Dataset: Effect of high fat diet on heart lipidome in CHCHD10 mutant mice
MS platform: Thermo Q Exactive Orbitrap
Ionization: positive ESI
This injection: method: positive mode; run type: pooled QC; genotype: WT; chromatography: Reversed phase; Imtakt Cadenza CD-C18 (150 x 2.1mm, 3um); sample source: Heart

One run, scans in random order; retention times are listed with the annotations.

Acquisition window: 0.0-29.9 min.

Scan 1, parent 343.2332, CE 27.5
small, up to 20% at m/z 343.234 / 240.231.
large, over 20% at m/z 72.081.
Composition C16H31N4O4+; not identified further. Retention 1.80 min.
Fragment ions: 72.081 C4H10N+; 240.231 C15H30NO+ (CHN3O3 lost); 343.234 precursor

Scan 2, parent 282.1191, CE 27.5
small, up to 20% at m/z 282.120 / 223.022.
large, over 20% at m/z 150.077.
Composition C11H16N5O4+; not identified further. Retention 1.88 min.
Fragment ions: 150.077 C6H8N5+ (C5H8O4 lost); 282.120 precursor

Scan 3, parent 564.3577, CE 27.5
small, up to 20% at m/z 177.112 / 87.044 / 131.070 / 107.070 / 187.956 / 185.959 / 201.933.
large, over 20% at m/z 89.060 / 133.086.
C24H50O13, [M+NH4]+: dodecaethylene glycol or an isomer (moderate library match). OCCOCCOCCOCCOCCOCCOCCOCCOCCOCCOCCOCCO. Belongs to Organic oxygen compounds / Organooxygen compounds. Retention 2.08 min.
Fragment ions: 87.044 C4H7O2+; 89.060 C4H9O2+; 131.070 C6H11O3+; 133.086 C6H13O3+; 177.112 C8H17O4+

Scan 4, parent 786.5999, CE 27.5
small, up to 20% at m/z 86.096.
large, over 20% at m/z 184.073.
[M+H]+ of PC 36:2, C44H84NO8P (rule-based lipid annotation). Only the total of carbons and double bonds is known. Retention 0.08 min.

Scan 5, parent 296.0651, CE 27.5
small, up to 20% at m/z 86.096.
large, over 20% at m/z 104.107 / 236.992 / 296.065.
C8H20NO6P, seen as [M+K]+; assigned to Glycero-3-phosphocholine, C[N+](C)(C)CCOP(=O)([O-])OCC(O)CO. Likely class: Glycerophospholipids. Retention 1.88 min.
Possible structures for C8H20NO6P [M+K]+ (probability): Glycero-3-phosphocholine, C[N+](C)(C)CCOP(=O)([O-])OCC(O)CO (0.95); none of these (0.05)
Fragment ions: 86.096 C5H12N+; 104.107 C5H14NO+ choline; 236.992 C5H11KO6P+ (piece *CCOP(=O)([O-])OCC(O)CO); 296.065 precursor

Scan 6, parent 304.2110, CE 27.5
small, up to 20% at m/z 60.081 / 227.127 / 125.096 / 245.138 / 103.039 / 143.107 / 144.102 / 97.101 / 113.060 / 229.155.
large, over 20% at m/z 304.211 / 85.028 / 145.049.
Fragments are those of a acylcarnitine. Mass fits CAR 8:0;O, C15H29NO5, as [M+H]+. Retention 2.07 min.
Fragment ions: 60.081 C3H10N+; 85.028 C4H5O2+; 103.039 C4H7O3+; 125.096 C8H13O+ (C7H17NO4 lost); 143.107 C8H15O2+ (C7H15NO3 lost); 144.102 C7H14NO2+ (C8H16O3 lost); 145.049 C6H9O4+ (C9H21NO lost); 227.127 C12H19O4+ (C3H11NO lost); 245.138 C12H21O5+ (C3H9N lost); 304.211 precursor

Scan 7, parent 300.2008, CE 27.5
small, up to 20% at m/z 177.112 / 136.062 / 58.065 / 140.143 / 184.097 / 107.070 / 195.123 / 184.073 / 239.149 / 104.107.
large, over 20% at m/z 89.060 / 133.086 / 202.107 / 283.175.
Composition C12H30NO7+; not identified further. Retention 2.09 min.
Fragment ions: 89.060 C4H9O2+; 107.070 C4H11O3+ (C8H19NO4 lost); 133.086 C6H13O3+ (C6H17NO4 lost); 184.097 C9H14NO3+ (C3H16O4 lost); 202.107 C9H16NO4+ (C3H14O3 lost); 283.175 C12H27O7+ (NH3 lost)

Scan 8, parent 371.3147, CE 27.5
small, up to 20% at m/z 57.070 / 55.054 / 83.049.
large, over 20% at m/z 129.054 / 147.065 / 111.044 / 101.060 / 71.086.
C22H42O4, seen as [M+H]+. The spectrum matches Di(2-ethylhexyl) adipate, C(C)C(CCCC)COC(=O)CCCCC(=O)OCC(CC)CCCC (MSI level 2). No standard was run, so an isomer is possible. Retention 0.38 min.
Fragment ions: 55.054 C4H7+; 57.070 C4H9+ (piece *CCCC); 71.086 C5H11+; 101.060 C5H9O2+; 111.044 C6H7O2+; 129.054 C6H9O3+; 147.065 C6H11O4+

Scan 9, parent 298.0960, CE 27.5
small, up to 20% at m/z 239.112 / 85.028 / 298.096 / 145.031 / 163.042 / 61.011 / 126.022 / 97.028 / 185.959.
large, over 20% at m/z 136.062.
[M+H]+ of 5'-methylthioadenosine (C11H15N5O3S); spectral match. CSCC1OC(n2cnc3c(N)ncnc32)C(O)C1O Regioisomers cannot be ruled out by MS2. Retention 2.10 min.
Fragment ions: 61.011 C2H5S+; 97.028 C5H5O2+; 136.062 C5H6N5+ protonated adenine; 145.031 C6H9O2S+ (C5H7N5O lost); 163.042 C6H11O3S+ (piece *C1OC(CSC)C(O)C1O); 298.096 precursor

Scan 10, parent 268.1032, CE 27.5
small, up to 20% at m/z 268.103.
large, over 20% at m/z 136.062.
C10H13N5O4, seen as [M+H]+; assigned to Adenosine, Nc1ncnc2c1ncn2C1OC(CO)C(O)C1O. Likely class: Purine nucleosides. Retention 2.16 min.
Possible structures for C10H13N5O4 [M+H]+ (probability): Adenosine, Nc1ncnc2c1ncn2C1OC(CO)C(O)C1O (0.90); none of these (0.10)
Fragment ions: 136.062 C5H6N5+ protonated adenine; 268.103 precursor

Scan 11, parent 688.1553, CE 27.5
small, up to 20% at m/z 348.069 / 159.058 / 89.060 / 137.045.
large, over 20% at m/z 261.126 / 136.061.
C21H35N7O13P2S, seen as [M+H]+; assigned to 3'-Dephosphocoenzyme A, CC(C)(COP(=O)(O)OP(=O)(O)OCC1OC(n2cnc3c(N)ncnc32)C(O)C1O)C(O)C(=O)NCCC(=O)NCCS. Likely class: Purine nucleotides. Retention 1.81 min.
Possible structures for C21H35N7O13P2S [M+H]+ (probability): 3'-Dephosphocoenzyme A, CC(C)(COP(=O)(O)OP(=O)(O)OCC1OC(n2cnc3c(N)ncnc32)C(O)C1O)C(O)C(=O)NCCC(=O)NCCS (0.98); none of these (0.02)
Fragment ions: 136.061 C5H6N5+ protonated adenine; 159.058 C6H11N2OS+

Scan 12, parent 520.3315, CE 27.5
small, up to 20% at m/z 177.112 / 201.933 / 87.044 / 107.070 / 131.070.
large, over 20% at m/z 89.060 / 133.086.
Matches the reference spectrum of undecaethylene glycol. Formula C22H46O12, ion [M+NH4]+, structure OCCOCCOCCOCCOCCOCCOCCOCCOCCOCCOCCO. A positional isomer or stereoisomer could give the same spectrum. Class: Organic oxygen compounds / Organooxygen compounds. Retention 2.06 min.
Fragment ions: 87.044 C4H7O2+; 89.060 C4H9O2+ (piece *CCOCCO); 131.070 C6H11O3+; 133.086 C6H13O3+ (piece *CCOCCOCCO); 177.112 C8H17O4+ (piece *CCOCCOCCOCCO)

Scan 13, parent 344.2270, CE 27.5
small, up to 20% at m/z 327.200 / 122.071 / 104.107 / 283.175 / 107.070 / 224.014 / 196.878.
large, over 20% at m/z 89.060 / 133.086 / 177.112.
C14H30O8, seen as [M+NH4]+; assigned to heptaethylene glycol, OCCOCCOCCOCCOCCOCCOCCO. Likely class: Organooxygen compounds. Retention 2.07 min.
Possible structures for C14H30O8 [M+NH4]+ (probability): heptaethylene glycol, OCCOCCOCCOCCOCCOCCOCCO (0.95); none of these (0.05)
Fragment ions: 89.060 C4H9O2+ (piece *CCOCCO); 133.086 C6H13O3+ (piece *CCOCCOCCO); 177.112 C8H17O4+ (piece *CCOCCOCCOCCO); 327.200 C14H31O8+ (NH3 lost)

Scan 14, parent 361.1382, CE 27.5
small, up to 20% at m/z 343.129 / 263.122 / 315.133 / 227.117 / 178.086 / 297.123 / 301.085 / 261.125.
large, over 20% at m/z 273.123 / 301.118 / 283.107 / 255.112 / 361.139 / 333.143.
Ion C18H21N2O6+, likely [M+H]+ of C18H20N2O6; structure open. Retention 2.12 min.
Possible structures for C18H20N2O6 [M+H]+ (probability): CC1=C(CCC(=O)O)C(=Cc2[nH]c(C=O)c(C)c2CCC(=O)O)NC1=O (in silico) (0.09); Cc1c(-c2[nH]c(C=O)c(CCC(=O)O)c2C)[nH]c(C=O)c1CCC(=O)O (in silico) (0.03); Cc1c(C=O)[nH]c(-c2[nH]c(C=O)c(C)c2CCC(=O)O)c1CCC(=O)O (in silico) (0.03); none of these (0.85)
Fragment ions: 178.086 C10H12NO2+ (C8H9NO4 lost); 227.117 C14H15N2O+ (C4H6O5 lost); 255.112 C15H15N2O2+ (C3H6O4 lost); 273.123 C15H17N2O3+ (C3H4O3 lost); 283.107 C16H15N2O3+ (C2H6O3 lost); 301.118 C16H17N2O4+ (C2H4O2 lost); 315.133 C17H19N2O4+ (CH2O2 lost); 333.143 C17H21N2O5+ (CO lost); 343.129 C18H19N2O5+ (H2O lost); 361.139 precursor

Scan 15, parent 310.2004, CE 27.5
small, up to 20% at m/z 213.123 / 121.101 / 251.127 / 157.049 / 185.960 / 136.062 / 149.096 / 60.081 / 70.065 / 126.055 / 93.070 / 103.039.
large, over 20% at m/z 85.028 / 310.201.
Fragments are those of a acylcarnitine. Mass fits CAR 10:3, C17H27NO4, as [M+H]+. The chain is known only by its carbons and double bonds. Retention 2.16 min.
Fragment ions: 60.081 C3H10N+; 70.065 C4H8N+; 85.028 C4H5O2+; 93.070 C7H9+; 103.039 C4H7O3+; 121.101 C9H13+ (C8H15NO4 lost); 126.055 C6H8NO2+ (C11H20O2 lost); 149.096 C10H13O+ (C7H15NO3 lost); 157.049 C7H9O4+ (C10H19N lost); 251.127 C14H19O4+ (C3H9N lost); 310.201 precursor

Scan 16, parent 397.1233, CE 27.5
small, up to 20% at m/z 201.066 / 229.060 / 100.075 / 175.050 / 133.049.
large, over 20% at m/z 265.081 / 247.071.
Best ion formula, uncertain: C17H21N2O9+. Retention 1.86 min.
Fragment ions: 100.075 C5H10NO+; 201.066 C11H9N2O2+ (C6H12O7 lost); 229.060 C12H9N2O3+ (C5H12O6 lost); 247.071 C12H11N2O4+ (C5H10O5 lost); 265.081 C12H13N2O5+ (C5H8O4 lost)

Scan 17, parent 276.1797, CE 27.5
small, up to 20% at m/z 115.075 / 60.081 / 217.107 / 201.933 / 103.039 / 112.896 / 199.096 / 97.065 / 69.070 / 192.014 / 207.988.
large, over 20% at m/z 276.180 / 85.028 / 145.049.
acylcarnitine; CAR 6:0;O; C13H25NO5; [M+H]+. Retention 2.01 min.
Fragment ions: 60.081 C3H10N+; 69.070 C5H9+; 85.028 C4H5O2+ (C9H21NO3 lost); 97.065 C6H9O+ (C7H17NO4 lost); 103.039 C4H7O3+ (C9H19NO2 lost); 115.075 C6H11O2+ (C7H15NO3 lost); 145.049 C6H9O4+ (C7H17NO lost); 199.096 C10H15O4+ (C3H11NO lost); 217.107 C10H17O5+ (C3H9N lost); 276.180 precursor

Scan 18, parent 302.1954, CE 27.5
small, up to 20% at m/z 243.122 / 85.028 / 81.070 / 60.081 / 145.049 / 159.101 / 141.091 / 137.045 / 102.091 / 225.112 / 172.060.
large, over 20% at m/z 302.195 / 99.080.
Ion C15H28NO5+, likely [M+H]+ of C15H27NO5; structure open. Retention 2.08 min.
Possible structures for C15H27NO5 [M+H]+ (probability): CC1CCCC(CC(=O)OC(CC(=O)[O-])C[N+](C)(C)C)O1 (in silico) (0.12); CCC1CCC(CC(=O)OC(CC(=O)[O-])C[N+](C)(C)C)O1 (in silico) (0.03); none of these (0.85)
Fragment ions: 60.081 C3H10N+; 81.070 C6H9+; 85.028 C4H5O2+; 99.080 C6H11O+; 102.091 C5H12NO+; 137.045 C4H9O5+ (C11H19N lost); 141.091 C8H13O2+ (C7H15NO3 lost); 145.049 C6H9O4+ (C9H19NO lost); 159.101 C8H15O3+ (C7H13NO2 lost); 243.122 C12H19O5+ (C3H9N lost); 302.195 precursor

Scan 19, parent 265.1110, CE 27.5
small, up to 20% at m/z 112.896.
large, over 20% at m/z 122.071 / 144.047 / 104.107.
Composition C12H17N4OS+; not identified further. Retention 1.89 min.
Fragment ions: 122.071 C6H8N3+ (C6H9NOS lost); 144.047 C6H10NOS+ (C6H7N3 lost)

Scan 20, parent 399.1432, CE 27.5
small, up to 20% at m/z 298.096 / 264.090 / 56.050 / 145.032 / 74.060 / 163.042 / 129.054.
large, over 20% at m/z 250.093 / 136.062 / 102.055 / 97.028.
Neutral formula C15H22N6O5S ([M+H]+); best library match S-adenosyl-L-methionine, SMILES C(C[S+](C)CC1OC(n2cnc3c(N)ncnc32)C(O)C1O)C(N)C(=O)[O-]. Belongs to 5-deoxyribonucleosides. Retention 1.84 min.
Fragment ions: 56.050 C3H6N+; 74.060 C3H8NO+; 97.028 C5H5O2+; 102.055 C4H8NO2+; 136.062 C5H6N5+ protonated adenine; 145.032 C6H9O2S+; 163.042 C6H11O3S+; 250.093 C10H12N5O3+ (piece *CC1OC(n2cnc3c(N)ncnc32)C(O)C1O); 298.096 C11H16N5O3S+ (C4H7NO2 lost)

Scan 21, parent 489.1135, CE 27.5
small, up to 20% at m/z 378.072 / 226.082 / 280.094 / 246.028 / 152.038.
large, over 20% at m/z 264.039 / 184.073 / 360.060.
Level 2: Citicoline | C14H26N4O11P2 | [M+H]+ | C[N+](C)(C)CCOP(=O)([O-])OP(=O)(O)OCC1OC(n2ccc(N)nc2=O)C(O)C1O A positional isomer or stereoisomer could give the same spectrum. Retention 1.79 min.
Fragment ions: 226.082 C9H12N3O4+ (piece *CC1OC(n2ccc(N)nc2=O)C(O)C1O); 246.028 C5H14NO6P2+ (piece *P(=O)(O)OP(=O)([O-])OCC[N+](C)(C)C); 280.094 C10H19NO6P+; 360.060 C10H20NO9P2+ (C4H7N3O2 lost); 378.072 C10H22NO10P2+ (C4H5N3O lost)

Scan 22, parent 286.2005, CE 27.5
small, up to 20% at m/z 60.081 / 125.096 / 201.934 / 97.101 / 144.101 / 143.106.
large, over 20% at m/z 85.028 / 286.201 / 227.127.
Composition C15H28NO4+; not identified further. Likely class: Fatty Acyls. Retention 2.17 min.
Fragment ions: 60.081 C3H10N+; 85.028 C4H5O2+; 97.101 C7H13+ (C8H15NO4 lost); 125.096 C8H13O+ (C7H15NO3 lost); 227.127 C12H19O4+ (C3H9N lost); 286.201 precursor

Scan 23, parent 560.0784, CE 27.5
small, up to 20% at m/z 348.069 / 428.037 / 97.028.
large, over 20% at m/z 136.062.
[M+H]+ of C15H23N5O14P2: Adenosine 5'-diphosphoribose, Nc1ncnc2c1ncn2C1OC(COP(=O)(O)OP(=O)(O)OCC(O)C(O)C(O)C=O)C(O)C1O, or an isomer much like it. Likely class: Purine nucleotides. Retention 1.78 min.
Possible structures for C15H23N5O14P2 [M+H]+ (probability): Adenosine 5'-diphosphoribose, Nc1ncnc2c1ncn2C1OC(COP(=O)(O)OP(=O)(O)OCC2OC(O)C(O)C2O)C(O)C1O (0.13); none of these (0.87)
Fragment ions: 97.028 C5H5O2+; 136.062 C5H6N5+; 428.037 C10H16N5O10P2+ (C5H8O4 lost)

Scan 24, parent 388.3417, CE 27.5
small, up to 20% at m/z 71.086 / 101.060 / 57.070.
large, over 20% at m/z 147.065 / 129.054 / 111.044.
Composition C22H46NO4+; not identified further. Retention 0.05 min.
Fragment ions: 57.070 C4H9+; 71.086 C5H11+; 101.060 C5H9O2+; 111.044 C6H7O2+; 129.054 C6H9O3+; 147.065 C6H11O4+

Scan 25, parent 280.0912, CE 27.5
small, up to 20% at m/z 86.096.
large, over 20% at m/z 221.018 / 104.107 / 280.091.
C8H20NO6P, seen as [M+Na]+; assigned to Glycero-3-phosphocholine, C[N+](C)(C)CCOP(=O)([O-])OCC(O)CO. Likely class: Glycerophospholipids. Retention 1.88 min.
Possible structures for C8H20NO6P [M+Na]+ (probability): Glycero-3-phosphocholine, C[N+](C)(C)CCOP(=O)([O-])OCC(O)CO (0.98); none of these (0.02)
Fragment ions: 86.096 C5H12N+ (C3H8NaO6P lost); 104.107 C5H14NO+ choline; 221.018 C5H11NaO6P+ (piece *CCOP(=O)([O-])OCC(O)CO); 280.091 precursor

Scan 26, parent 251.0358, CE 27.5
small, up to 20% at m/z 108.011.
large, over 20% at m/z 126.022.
Composition C4H15N2O6S2+; not identified further. Retention 2.00 min.
Fragment ions: 126.022 C2H8NO3S+ (C2H7NO3S lost)

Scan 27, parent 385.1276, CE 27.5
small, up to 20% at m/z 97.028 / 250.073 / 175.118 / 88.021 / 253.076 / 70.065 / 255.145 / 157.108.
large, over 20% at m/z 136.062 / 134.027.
S-adenosylhomocysteine, C14H20N6O5S, [M+H]+, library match (level 2). SMILES Nc1ncnc2c1ncn2C1OC(CSCCC(N)C(=O)O)C(O)C1O. (Nucleosides, nucleotides, and analogues > 5-deoxyribonucleosides). Retention 1.87 min.
Fragment ions: 88.021 C3H6NS+; 97.028 C5H5O2+; 134.027 C4H8NO2S+ (piece *SCCC(N)C(=O)O); 136.062 C5H6N5+ protonated adenine

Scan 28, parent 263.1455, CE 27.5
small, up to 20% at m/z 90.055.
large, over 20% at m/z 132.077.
Composition C8H19N6O4+; not identified further. Retention 2.12 min.
Fragment ions: 90.055 C3H8NO2+ (C5H11N5O2 lost); 132.077 C4H10N3O2+ (C4H9N3O2 lost)

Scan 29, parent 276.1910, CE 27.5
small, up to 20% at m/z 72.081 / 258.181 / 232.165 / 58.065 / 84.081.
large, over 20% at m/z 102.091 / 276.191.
Ion C12H26N3O4+, likely [M+H]+ of C12H25N3O4; structure open. Likely class: Carboxylic acids and derivatives. Retention 1.81 min.
Fragment ions: 72.081 C4H10N+; 102.091 C5H12NO+ (C7H14N2O3 lost); 258.181 C12H24N3O3+ (H2O lost); 276.191 precursor
